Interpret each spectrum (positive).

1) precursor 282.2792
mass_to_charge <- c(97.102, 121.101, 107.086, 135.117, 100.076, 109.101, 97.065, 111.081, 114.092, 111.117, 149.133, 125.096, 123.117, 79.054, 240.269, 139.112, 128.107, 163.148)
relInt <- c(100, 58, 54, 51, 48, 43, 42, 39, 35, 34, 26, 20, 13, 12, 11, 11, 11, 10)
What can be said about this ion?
Composition C18H36NO+; not identified further. Class: Fatty Acyls. Possibly formed in the source. RT 11.9 min.
Peak formulas, by exact mass: 79.054 = C6H7+; 97.065 = C6H9O+; 97.102 = C7H13+; 100.076 = C5H10NO+; 107.086 = C8H11+; 109.101 = C8H13+; 111.081 = C7H11O+; 111.117 = C8H15+; 114.092 = C6H12NO+; 121.101 = C9H13+; 123.117 = C9H15+; 125.096 = C8H13O+; 128.107 = C7H14NO+; 135.117 = C10H15+; 139.112 = C9H15O+; 149.133 = C11H17+; 240.269 = C16H34N+

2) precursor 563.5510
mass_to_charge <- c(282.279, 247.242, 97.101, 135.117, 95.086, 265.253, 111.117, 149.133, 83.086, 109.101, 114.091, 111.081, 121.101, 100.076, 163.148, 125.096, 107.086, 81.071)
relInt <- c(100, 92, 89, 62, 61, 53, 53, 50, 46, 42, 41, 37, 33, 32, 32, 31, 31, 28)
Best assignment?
Composition C36H71N2O2+; not identified further. Class: Fatty Acyls. RT 11.9 min.
Peak formulas, by exact mass: 81.071 = C6H9+; 83.086 = C6H11+; 95.086 = C7H11+; 97.101 = C7H13+; 100.076 = C5H10NO+; 107.086 = C8H11+; 109.101 = C8H13+; 111.081 = C7H11O+; 111.117 = C8H15+; 114.091 = C6H12NO+; 121.101 = C9H13+; 125.096 = C8H13O+; 135.117 = C10H15+; 149.133 = C11H17+; 163.148 = C12H19+; 247.242 = C18H31+; 265.253 = C18H33O+; 282.279 = C18H36NO+

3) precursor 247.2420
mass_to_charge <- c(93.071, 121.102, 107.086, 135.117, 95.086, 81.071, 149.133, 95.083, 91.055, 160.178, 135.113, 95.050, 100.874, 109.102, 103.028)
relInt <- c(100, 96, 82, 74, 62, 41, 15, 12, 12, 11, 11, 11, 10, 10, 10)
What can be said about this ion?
Composition C18H31+; not identified further. RT 11.9 min.
Peak formulas, by exact mass: 81.071 = C6H9+; 91.055 = C7H7+; 93.071 = C7H9+; 95.086 = C7H11+; 107.086 = C8H11+; 109.102 = C8H13+; 121.102 = C9H13+; 135.117 = C10H15+; 149.133 = C11H17+

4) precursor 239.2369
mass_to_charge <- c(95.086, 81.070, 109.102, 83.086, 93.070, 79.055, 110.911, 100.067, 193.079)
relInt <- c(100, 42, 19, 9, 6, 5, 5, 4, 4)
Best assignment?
Composition C16H31O+; not identified further. Class: Fatty Acyls. RT 11.9 min.
Peak formulas, by exact mass: 79.055 = C6H7+; 81.070 = C6H9+; 83.086 = C6H11+; 93.070 = C7H9+; 95.086 = C7H11+; 109.102 = C8H13+

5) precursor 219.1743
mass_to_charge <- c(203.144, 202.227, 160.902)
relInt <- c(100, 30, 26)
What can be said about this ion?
Composition C15H23O+; not identified further. RT 12.9 min.
Peak formulas, by exact mass: 203.144 = C14H19O+

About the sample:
Instrument: Thermo Fusion
Material: metabolite standards
Run type: standard
Dataset: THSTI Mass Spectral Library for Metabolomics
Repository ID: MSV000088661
